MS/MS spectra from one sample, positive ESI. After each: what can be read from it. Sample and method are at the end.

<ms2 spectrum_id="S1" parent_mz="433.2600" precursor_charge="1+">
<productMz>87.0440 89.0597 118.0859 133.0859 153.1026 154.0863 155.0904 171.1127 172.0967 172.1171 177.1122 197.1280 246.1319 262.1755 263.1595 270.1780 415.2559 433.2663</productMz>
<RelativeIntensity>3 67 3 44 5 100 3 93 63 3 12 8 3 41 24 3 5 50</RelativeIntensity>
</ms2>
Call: Unknown. Retention time: 0.5 min.

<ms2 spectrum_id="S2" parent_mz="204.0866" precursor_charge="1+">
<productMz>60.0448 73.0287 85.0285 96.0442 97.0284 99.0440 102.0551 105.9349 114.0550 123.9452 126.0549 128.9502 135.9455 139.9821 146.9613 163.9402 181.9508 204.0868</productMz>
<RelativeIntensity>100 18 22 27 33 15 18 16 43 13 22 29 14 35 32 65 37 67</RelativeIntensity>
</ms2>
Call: Ion formula C8H14NO5+; adduct and structure open. Estimated probability 0.99. Retention time: 0.6 min.
Peak assignments: m/z 204.0868 C8H14NO5+ (precursor); m/z 126.0549 C6H8NO2+ (loss of C2H6O3); m/z 114.0550 C5H8NO2+ (loss of C3H6O3); m/z 102.0551 C4H8NO2+; m/z 99.0440 C5H7O2+; m/z 97.0284 C5H5O2+; m/z 96.0442 C5H6NO+; m/z 85.0285 C4H5O2+; m/z 73.0287 C3H5O2+; m/z 60.0448 C2H6NO+
Chance of each structure: CC(=O)NC1C(O)C(O)OC(CO)C1O as [M+H-H2O]+: 0.07; CC(=O)NC1C(O)C2COC(O2)C1O as [M+H]+: 0.06; something else: 0.87

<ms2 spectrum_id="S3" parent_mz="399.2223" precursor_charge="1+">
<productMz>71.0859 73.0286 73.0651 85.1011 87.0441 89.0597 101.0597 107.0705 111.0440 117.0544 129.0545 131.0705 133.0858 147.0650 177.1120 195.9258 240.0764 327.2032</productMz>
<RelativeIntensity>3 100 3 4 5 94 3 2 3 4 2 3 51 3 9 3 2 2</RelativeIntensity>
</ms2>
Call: Likely formula C17H34O10 ([M+H]+, ion C17H35O10+). Estimated probability 0.93. Retention time: 0.7 min.
Peak assignments: m/z 177.1120 C8H17O4+; m/z 89.0597 C4H9O2+; m/z 87.0441 C4H7O2+; m/z 73.0286 C3H5O2+
Chance of each structure for C17H34O10 [M+H]+: O=COCCOCCOCCOCCOCCOCCOCCOCCO (in silico): 0.17; O=C(O)CCOCCOCCOCCOCCOCCOCCOCCO: 0.15; something else: 0.68

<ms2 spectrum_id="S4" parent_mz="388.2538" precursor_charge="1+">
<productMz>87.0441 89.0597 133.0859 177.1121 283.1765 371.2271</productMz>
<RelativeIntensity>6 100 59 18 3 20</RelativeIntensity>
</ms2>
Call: Octaethylene glycol, OCCOCCOCCOCCOCCOCCOCCOCCO; C16H34O9, [M+NH4]+. No standard was run. Class: Organooxygen compounds. Estimated probability 0.90. Retention time: 0.7 min.
Peak assignments: m/z 371.2271 C16H35O9+ (loss of NH3); m/z 177.1121 C8H17O4+; m/z 89.0597 C4H9O2+; m/z 87.0441 C4H7O2+
Chance of each structure for C16H34O9 [M+NH4]+: Octaethylene glycol, OCCOCCOCCOCCOCCOCCOCCOCCO: 0.90; something else: 0.10

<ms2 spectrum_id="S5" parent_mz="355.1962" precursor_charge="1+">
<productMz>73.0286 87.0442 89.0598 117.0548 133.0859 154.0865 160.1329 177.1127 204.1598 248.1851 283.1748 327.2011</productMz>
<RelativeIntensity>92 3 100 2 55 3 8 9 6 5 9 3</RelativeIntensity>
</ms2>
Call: Likely formula C15H30O9 ([M+H]+, ion C15H31O9+). Estimated probability 0.98. Retention time: 0.8 min.
Peak assignments: m/z 283.1748 C12H27O7+ (loss of C3H4O2); m/z 177.1127 C8H17O4+; m/z 89.0598 C4H9O2+; m/z 73.0286 C3H5O2+
Chance of each structure for C15H30O9 [M+H]+: O=COCCOCCOCCOCCOCCOCCOCCO (in silico): 0.22; something else: 0.78

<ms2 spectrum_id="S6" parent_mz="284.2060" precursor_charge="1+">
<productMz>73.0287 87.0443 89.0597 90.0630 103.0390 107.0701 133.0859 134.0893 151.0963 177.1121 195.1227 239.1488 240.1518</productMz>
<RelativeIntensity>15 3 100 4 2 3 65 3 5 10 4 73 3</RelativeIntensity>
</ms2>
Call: Likely formula C12H26O6 ([M+NH4]+, ion C12H30NO6+). Class: Organooxygen compounds. Estimated probability 0.92. Retention time: 0.7 min.
Peak assignments: m/z 239.1488 C10H23O6+ (loss of C2H7N); m/z 151.0963 C6H15O4+; m/z 89.0597 C4H9O2+; m/z 73.0287 C3H5O2+
Chance of each structure for C12H26O6 [M+NH4]+: 3,6,9,12,15-Pentaoxaheptadecan-1-ol, CCOCCOCCOCCOCCOCCO: 0.54; something else: 0.46

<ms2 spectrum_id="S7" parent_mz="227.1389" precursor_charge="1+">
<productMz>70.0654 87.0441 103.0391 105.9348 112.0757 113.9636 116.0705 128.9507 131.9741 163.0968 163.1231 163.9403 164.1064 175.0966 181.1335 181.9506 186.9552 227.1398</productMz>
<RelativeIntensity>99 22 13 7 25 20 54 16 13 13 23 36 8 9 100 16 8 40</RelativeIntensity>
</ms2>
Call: Likely formula C11H18N2O3 ([M+H]+, ion C11H19N2O3+). Estimated probability 0.94. Retention time: 0.6 min.
Peak assignments: m/z 227.1398 C11H19N2O3+ (precursor); m/z 181.1335 C10H17N2O+ (loss of CH2O2); m/z 164.1064 C10H14NO+ (loss of CH5NO2); m/z 163.1231 C10H15N2+ (loss of CH2O2 + H2O); m/z 116.0705 C5H10NO2+; m/z 112.0757 C6H10NO+; m/z 103.0391 C4H7O3+; m/z 87.0441 C4H7O2+; m/z 70.0654 C4H8N+
Chance of each structure for C11H18N2O3 [M+H]+: CC(=O)N1CCC(N(CC(=O)O)C2CC2)C1: 0.14; CC1CC(NC(=O)N2CCCC2C(=O)O)C1: 0.04; 1-(cyclopentylcarbamoyl)pyrrolidine-2-carboxylic acid, O=C(O)C1CCCN1C(=O)NC1CCCC1: 0.04; something else: 0.78

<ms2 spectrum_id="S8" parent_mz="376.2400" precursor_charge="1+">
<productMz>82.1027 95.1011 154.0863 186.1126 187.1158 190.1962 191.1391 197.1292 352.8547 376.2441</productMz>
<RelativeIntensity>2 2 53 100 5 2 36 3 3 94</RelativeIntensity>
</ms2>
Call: No confident match or formula. Retention time: 0.5 min.

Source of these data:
Source given for the study: environmental samples
Acquired on: Q Exactive
Preparation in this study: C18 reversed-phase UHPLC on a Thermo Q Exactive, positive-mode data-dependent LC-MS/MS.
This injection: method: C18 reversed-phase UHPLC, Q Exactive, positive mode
Project: EMP 500 Metabolomics
MassIVE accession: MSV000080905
